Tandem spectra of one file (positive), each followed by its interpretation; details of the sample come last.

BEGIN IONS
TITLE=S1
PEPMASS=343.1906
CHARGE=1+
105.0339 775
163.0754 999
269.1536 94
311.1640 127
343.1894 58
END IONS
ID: The ion is C21H27O4+. Confidence 1.00. Elutes at 10.4 min.
Peak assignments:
m/z 105.0339 C7H5O+
m/z 163.0754 C10H11O2+
m/z 269.1536 C18H21O2+
m/z 343.1894 precursor

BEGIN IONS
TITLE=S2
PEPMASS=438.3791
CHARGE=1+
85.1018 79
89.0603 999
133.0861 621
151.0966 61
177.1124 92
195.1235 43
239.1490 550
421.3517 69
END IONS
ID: Likely formula C23H48O6 ([M+NH4]+, ion C23H52NO6+). Likely class: Organooxygen compounds. Confidence 0.95. Elutes at 11.0 min.
Peak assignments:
m/z 85.1018 C6H13+
m/z 151.0966 C6H15O4+
m/z 195.1235 C8H19O5+
m/z 239.1490 C10H23O6+
Chance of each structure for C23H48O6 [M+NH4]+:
0.22 2-[2-[2-[2-(2-tridecoxyethoxy)ethoxy]ethoxy]ethoxy]ethanol, CCCCCCCCCCCCCOCCOCCOCCOCCOCCO
0.05 CCCCCCCCCCCC(C)OCCOCCOCCOCCOCCO (in silico)
0.73 not listed

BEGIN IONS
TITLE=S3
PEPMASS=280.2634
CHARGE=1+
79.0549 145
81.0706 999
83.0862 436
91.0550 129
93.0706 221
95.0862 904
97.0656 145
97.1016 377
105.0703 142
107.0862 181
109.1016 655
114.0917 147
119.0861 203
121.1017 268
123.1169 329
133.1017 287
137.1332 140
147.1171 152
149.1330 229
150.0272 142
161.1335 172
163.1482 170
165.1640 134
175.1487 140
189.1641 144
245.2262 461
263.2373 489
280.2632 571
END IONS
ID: The ion is C18H34NO+. Confidence 0.99. Elutes at 11.0 min.
Peak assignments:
m/z 79.0549 C6H7+
m/z 81.0706 C6H9+
m/z 83.0862 C6H11+
m/z 91.0550 C7H7+
m/z 93.0706 C7H9+
m/z 95.0862 C7H11+
m/z 97.0656 C6H9O+
m/z 97.1016 C7H13+
m/z 105.0703 C8H9+
m/z 107.0862 C8H11+
m/z 109.1016 C8H13+
m/z 114.0917 C6H12NO+
m/z 119.0861 C9H11+
m/z 121.1017 C9H13+
m/z 123.1169 C9H15+
m/z 133.1017 C10H13+
m/z 137.1332 C10H17+
m/z 147.1171 C11H15+
m/z 149.1330 C11H17+
m/z 163.1482 C12H19+
m/z 165.1640 C12H21+
m/z 263.2373 C18H31O+
m/z 280.2632 precursor

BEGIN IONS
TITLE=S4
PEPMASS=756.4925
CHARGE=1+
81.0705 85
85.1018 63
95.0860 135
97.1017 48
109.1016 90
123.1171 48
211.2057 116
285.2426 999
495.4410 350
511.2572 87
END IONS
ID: [M+NH4]+ of SQDG 14:0_14:0, C37H70O12S (rule-based lipid annotation). Elutes at 10.5 min.
Peak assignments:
m/z 81.0705 C6H9+
m/z 85.1018 C6H13+
m/z 95.0860 C7H11+
m/z 97.1017 C7H13+
m/z 109.1016 C8H13+
m/z 123.1171 C9H15+
m/z 211.2057 C14H27O+
m/z 285.2426 C17H33O3+
m/z 495.4410 C31H59O4+
m/z 511.2572 C23H43O10S+

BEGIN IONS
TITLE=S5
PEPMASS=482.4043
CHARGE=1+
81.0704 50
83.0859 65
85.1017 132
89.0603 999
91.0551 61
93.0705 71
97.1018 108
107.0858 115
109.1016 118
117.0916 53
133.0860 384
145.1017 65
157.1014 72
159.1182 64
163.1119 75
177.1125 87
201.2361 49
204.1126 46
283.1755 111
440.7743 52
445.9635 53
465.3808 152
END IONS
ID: Likely formula C25H52O7 ([M+NH4]+, ion C25H56NO7+). Likely class: Organooxygen compounds. Confidence 0.91. Elutes at 11.1 min.
Peak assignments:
m/z 81.0704 C6H9+
m/z 83.0859 C6H11+
m/z 85.1017 C6H13+
m/z 91.0551 C7H7+
m/z 93.0705 C7H9+
m/z 97.1018 C7H13+
m/z 107.0858 C8H11+
m/z 109.1016 C8H13+
m/z 117.0916 C6H13O2+
m/z 145.1017 C11H13+
m/z 157.1014 C12H13+
m/z 159.1182 C12H15+
m/z 163.1119 C11H15O+
m/z 283.1755 C12H27O7+
m/z 465.3808 C25H53O7+
Chance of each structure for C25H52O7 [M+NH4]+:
0.30 CCCCCCCCCCCCCOCCOCCOCCOCCOCCOCCO
0.09 CC(C)CCCCCCCCCCOCCOCCOCCOCCOCCOCCO
0.61 not listed

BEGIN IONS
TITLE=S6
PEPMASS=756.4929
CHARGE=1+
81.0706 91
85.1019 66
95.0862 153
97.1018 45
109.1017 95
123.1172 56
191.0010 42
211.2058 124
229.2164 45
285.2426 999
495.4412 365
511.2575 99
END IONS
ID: [M+NH4]+ of SQDG 14:0_14:0, C37H70O12S (rule-based lipid annotation). Elutes at 10.4 min.
Peak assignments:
m/z 81.0706 C6H9+
m/z 85.1019 C6H13+
m/z 95.0862 C7H11+
m/z 97.1018 C7H13+
m/z 109.1017 C8H13+
m/z 123.1172 C9H15+
m/z 191.0010 C6H7O5S+
m/z 211.2058 C14H27O+
m/z 229.2164 C14H29O2+
m/z 285.2426 C17H33O3+
m/z 495.4412 C31H59O4+
m/z 511.2575 C23H43O10S+

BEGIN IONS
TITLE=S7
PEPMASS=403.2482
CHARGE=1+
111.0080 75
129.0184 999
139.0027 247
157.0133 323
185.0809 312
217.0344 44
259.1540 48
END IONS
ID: The ion is C24H35O5+. Another ion of the same compound would help confirm this. Confidence 0.90. Elutes at 10.7 min.
Peak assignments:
m/z 111.0080 C5H3O3+
m/z 129.0184 C5H5O4+
m/z 157.0133 C6H5O5+
m/z 185.0809 C9H13O4+
m/z 259.1540 C13H23O5+

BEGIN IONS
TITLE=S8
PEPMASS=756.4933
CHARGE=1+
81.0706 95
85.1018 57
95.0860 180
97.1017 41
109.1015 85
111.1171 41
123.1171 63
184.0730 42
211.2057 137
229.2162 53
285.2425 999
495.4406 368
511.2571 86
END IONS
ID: SQDG 14:0_14:0, C37H70O12S, [M+NH4]+; sulfoquinovosyldiacylglycerol by its class-specific fragments. Branching and the place of the chain on the backbone are not determined. Elutes at 10.7 min.
Peak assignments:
m/z 81.0706 C6H9+
m/z 85.1018 C6H13+
m/z 95.0860 C7H11+
m/z 97.1017 C7H13+
m/z 109.1015 C8H13+
m/z 111.1171 C8H15+
m/z 123.1171 C9H15+
m/z 211.2057 C14H27O+
m/z 229.2162 C14H29O2+
m/z 285.2425 C17H33O3+
m/z 495.4406 C31H59O4+
m/z 511.2571 C23H43O10S+

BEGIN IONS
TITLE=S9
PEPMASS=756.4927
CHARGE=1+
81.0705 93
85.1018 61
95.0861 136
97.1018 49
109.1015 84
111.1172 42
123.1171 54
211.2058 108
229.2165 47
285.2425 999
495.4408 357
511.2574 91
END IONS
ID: sulfoquinovosyldiacylglycerol; SQDG 14:0_14:0; C37H70O12S; [M+NH4]+. Elutes at 10.6 min.
Peak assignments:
m/z 81.0705 C6H9+
m/z 85.1018 C6H13+
m/z 95.0861 C7H11+
m/z 97.1018 C7H13+
m/z 109.1015 C8H13+
m/z 111.1172 C8H15+
m/z 123.1171 C9H15+
m/z 211.2058 C14H27O+
m/z 229.2165 C14H29O2+
m/z 285.2425 C17H33O3+
m/z 495.4408 C31H59O4+
m/z 511.2574 C23H43O10S+

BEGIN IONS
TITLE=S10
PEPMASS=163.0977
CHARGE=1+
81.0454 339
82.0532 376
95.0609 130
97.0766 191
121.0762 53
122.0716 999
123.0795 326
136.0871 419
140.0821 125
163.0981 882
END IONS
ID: The ion is C8H11N4+. Confidence 1.00. Elutes at 11.1 min.
Peak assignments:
m/z 81.0454 C4H5N2+
m/z 95.0609 C5H7N2+
m/z 97.0766 C5H9N2+
m/z 121.0762 C7H9N2+
m/z 122.0716 C6H8N3+
m/z 123.0795 C6H9N3+•
m/z 136.0871 C7H10N3+
m/z 163.0981 precursor

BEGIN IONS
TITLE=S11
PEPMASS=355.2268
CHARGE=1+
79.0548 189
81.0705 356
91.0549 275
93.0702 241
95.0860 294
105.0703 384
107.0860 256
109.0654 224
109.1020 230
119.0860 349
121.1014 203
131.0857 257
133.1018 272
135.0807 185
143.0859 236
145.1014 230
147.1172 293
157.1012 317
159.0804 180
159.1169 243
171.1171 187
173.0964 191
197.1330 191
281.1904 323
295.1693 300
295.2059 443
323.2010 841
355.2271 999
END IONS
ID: The ion is C23H31O3+. Confidence 1.00. Elutes at 10.8 min.
Peak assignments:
m/z 79.0548 C6H7+
m/z 81.0705 C6H9+
m/z 91.0549 C7H7+
m/z 93.0702 C7H9+
m/z 95.0860 C7H11+
m/z 105.0703 C8H9+
m/z 107.0860 C8H11+
m/z 109.0654 C7H9O+
m/z 109.1020 C8H13+
m/z 119.0860 C9H11+
m/z 121.1014 C9H13+
m/z 131.0857 C10H11+
m/z 133.1018 C10H13+
m/z 135.0807 C9H11O+
m/z 143.0859 C11H11+
m/z 145.1014 C11H13+
m/z 147.1172 C11H15+
m/z 157.1012 C12H13+
m/z 159.0804 C11H11O+
m/z 159.1169 C12H15+
m/z 171.1171 C13H15+
m/z 173.0964 C12H13O+
m/z 197.1330 C15H17+
m/z 281.1904 C20H25O+
m/z 295.1693 C20H23O2+
m/z 295.2059 C21H27O+
m/z 323.2010 C22H27O2+
m/z 355.2271 precursor

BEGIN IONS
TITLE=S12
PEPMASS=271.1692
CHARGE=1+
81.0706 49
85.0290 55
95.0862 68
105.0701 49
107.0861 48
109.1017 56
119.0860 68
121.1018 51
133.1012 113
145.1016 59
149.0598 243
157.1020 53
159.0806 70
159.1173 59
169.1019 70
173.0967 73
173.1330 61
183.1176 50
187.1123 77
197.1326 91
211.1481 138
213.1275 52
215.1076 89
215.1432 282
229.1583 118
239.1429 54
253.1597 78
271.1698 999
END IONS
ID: The ion is C18H23O2+. Confidence 1.00. Elutes at 10.7 min.
Peak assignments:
m/z 81.0706 C6H9+
m/z 85.0290 C4H5O2+
m/z 95.0862 C7H11+
m/z 105.0701 C8H9+
m/z 107.0861 C8H11+
m/z 109.1017 C8H13+
m/z 119.0860 C9H11+
m/z 121.1018 C9H13+
m/z 133.1012 C10H13+
m/z 145.1016 C11H13+
m/z 149.0598 C9H9O2+
m/z 157.1020 C12H13+
m/z 159.0806 C11H11O+
m/z 159.1173 C12H15+
m/z 169.1019 C13H13+
m/z 173.0967 C12H13O+
m/z 173.1330 C13H17+
m/z 183.1176 C14H15+
m/z 187.1123 C13H15O+
m/z 197.1326 C15H17+
m/z 211.1481 C16H19+
m/z 213.1275 C15H17O+
m/z 215.1076 C14H15O2+
m/z 215.1432 C15H19O+
m/z 253.1597 C18H21O+
m/z 271.1698 precursor

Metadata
Source given for the study: environmental samples
Instrument: Q Exactive
Preparation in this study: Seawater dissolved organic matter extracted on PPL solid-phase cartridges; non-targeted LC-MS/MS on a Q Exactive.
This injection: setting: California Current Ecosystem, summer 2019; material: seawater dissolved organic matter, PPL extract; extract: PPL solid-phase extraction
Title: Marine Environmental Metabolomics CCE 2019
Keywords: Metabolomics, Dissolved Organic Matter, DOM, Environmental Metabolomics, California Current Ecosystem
